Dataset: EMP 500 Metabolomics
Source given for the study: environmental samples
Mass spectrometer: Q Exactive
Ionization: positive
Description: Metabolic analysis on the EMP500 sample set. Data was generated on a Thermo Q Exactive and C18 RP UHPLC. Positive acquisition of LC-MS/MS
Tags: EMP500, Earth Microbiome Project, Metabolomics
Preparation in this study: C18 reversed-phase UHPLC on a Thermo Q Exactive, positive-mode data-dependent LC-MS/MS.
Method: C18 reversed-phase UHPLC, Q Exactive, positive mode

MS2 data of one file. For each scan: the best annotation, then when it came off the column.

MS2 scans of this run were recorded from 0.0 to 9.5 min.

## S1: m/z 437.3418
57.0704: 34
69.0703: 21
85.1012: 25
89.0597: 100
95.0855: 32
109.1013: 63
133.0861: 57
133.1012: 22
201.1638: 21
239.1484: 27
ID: The ion is C30H45O2+. It comes off at 5.2 min.
Peak assignments: 57.0704 = C4H9+; 69.0703 = C5H9+; 85.1012 = C6H13+; 95.0855 = C7H11+; 109.1013 = C8H13+; 133.1012 = C10H13+; 201.1638 = C15H21+

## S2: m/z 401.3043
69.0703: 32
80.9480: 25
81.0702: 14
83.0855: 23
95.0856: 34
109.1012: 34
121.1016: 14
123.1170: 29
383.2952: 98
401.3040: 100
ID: The ion is C26H41O3+. It comes off at 5.3 min.
Peak assignments: 69.0703 = C5H9+; 81.0702 = C6H9+; 83.0855 = C6H11+; 95.0856 = C7H11+; 109.1012 = C8H13+; 121.1016 = C9H13+; 123.1170 = C9H15+; 383.2952 = C26H39O2+; 401.3040 = C26H41O3+ precursor

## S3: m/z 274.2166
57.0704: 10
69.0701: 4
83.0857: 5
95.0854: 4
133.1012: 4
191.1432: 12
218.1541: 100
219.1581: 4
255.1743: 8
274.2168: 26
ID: The ion is C18H28NO+. It comes off at 4.6 min.
Peak assignments: 57.0704 = C4H9+; 83.0857 = C6H11+; 95.0854 = C7H11+; 191.1432 = C13H19O+; 218.1541 = C14H20NO+; 274.2168 = C18H28NO+ precursor

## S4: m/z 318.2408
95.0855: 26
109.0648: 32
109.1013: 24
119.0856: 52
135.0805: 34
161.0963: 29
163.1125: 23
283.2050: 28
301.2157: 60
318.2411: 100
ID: The ion is C18H33NNaO2+. Another ion of the same compound would help confirm this. It comes off at 4.4 min.
Peak assignments: 95.0855 = C7H11+; 109.0648 = C7H9O+; 109.1013 = C8H13+; 119.0856 = C9H11+; 135.0805 = C9H11O+; 161.0963 = C11H13O+; 163.1125 = C11H15O+; 301.2157 = C18H30NaO2+; 318.2411 = C18H33NNaO2+ precursor

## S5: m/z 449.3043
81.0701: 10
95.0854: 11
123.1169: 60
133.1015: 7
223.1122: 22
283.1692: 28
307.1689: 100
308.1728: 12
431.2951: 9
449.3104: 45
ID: Best ion formula, uncertain: C30H41O3+. It comes off at 5.3 min.
Peak assignments: 81.0701 = C6H9+; 95.0854 = C7H11+; 123.1169 = C9H15+; 133.1015 = C10H13+; 223.1122 = C16H15O+; 283.1692 = C19H23O2+; 307.1689 = C21H23O2+; 431.2951 = C30H39O2+; 449.3104 = C30H41O3+ precursor

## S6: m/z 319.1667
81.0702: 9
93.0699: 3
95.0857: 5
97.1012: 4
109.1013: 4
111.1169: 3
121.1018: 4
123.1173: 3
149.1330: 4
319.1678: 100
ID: The ion is C20H24NaO2+. Another ion of the same compound would help confirm this. It comes off at 5.1 min.
Peak assignments: 81.0702 = C6H9+; 93.0699 = C7H9+; 95.0857 = C7H11+; 97.1012 = C7H13+; 109.1013 = C8H13+; 111.1169 = C8H15+; 121.1018 = C9H13+; 123.1173 = C9H15+; 149.1330 = C11H17+; 319.1678 = C20H24NaO2+ precursor

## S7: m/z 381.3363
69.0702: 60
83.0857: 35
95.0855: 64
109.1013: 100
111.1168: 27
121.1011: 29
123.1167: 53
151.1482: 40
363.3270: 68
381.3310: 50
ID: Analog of FA 22:1; mass difference +42.0106, +C2H2O. That gives C24H44O3 ([M+H]+). The formula is firmer than the structure. It comes off at 5.4 min.
Peak assignments: 69.0702 = C5H9+; 83.0857 = C6H11+; 95.0855 = C7H11+; 109.1013 = C8H13+; 111.1168 = C8H15+; 121.1011 = C9H13+; 123.1167 = C9H15+; 151.1482 = C11H19+; 363.3270 = C24H43O2+

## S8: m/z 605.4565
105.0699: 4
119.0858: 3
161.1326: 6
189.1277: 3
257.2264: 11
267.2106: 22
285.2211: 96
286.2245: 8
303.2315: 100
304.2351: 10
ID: The ion is C40H61O4+. It comes off at 4.6 min.
Peak assignments: 161.1326 = C12H17+; 257.2264 = C19H29+; 267.2106 = C20H27+; 285.2211 = C20H29O+; 303.2315 = C20H31O2+

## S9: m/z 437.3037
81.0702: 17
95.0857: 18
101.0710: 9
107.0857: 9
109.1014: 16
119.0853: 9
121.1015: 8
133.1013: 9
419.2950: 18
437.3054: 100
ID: Best ion formula, uncertain: C29H41O3+. It comes off at 5.3 min.
Peak assignments: 81.0702 = C6H9+; 95.0857 = C7H11+; 107.0857 = C8H11+; 109.1014 = C8H13+; 119.0853 = C9H11+; 121.1015 = C9H13+; 133.1013 = C10H13+; 419.2950 = C29H39O2+; 437.3054 = C29H41O3+ precursor

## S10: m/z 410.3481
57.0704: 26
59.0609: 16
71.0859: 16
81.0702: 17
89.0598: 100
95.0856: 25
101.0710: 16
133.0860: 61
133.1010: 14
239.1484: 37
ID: Likely formula C21H44O6 ([M+NH4]+, ion C21H48NO6+). Class: Organooxygen compounds. It comes off at 4.7 min.
Peak assignments: 57.0704 = C4H9+; 71.0859 = C5H11+; 81.0702 = C6H9+; 95.0856 = C7H11+; 133.1010 = C10H13+; 239.1484 = C10H23O6+
Possible structures for C21H44O6 [M+NH4]+ (probability): 2-[2-[2-[2-(2-undecoxyethoxy)ethoxy]ethoxy]ethoxy]ethanol, CCCCCCCCCCCOCCOCCOCCOCCOCCO: 0.22; CCCCCCCCCC(C)OCCOCCOCCOCCOCCO: 0.13; none of these: 0.65

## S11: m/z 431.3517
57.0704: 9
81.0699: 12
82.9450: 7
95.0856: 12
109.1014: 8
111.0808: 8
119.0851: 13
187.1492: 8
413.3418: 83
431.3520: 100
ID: The ion is C28H47O3+. It comes off at 5.7 min.
Peak assignments: 57.0704 = C4H9+; 81.0699 = C6H9+; 95.0856 = C7H11+; 109.1014 = C8H13+; 111.0808 = C7H11O+; 119.0851 = C9H11+; 187.1492 = C14H19+; 413.3418 = C28H45O2+; 431.3520 = C28H47O3+ precursor
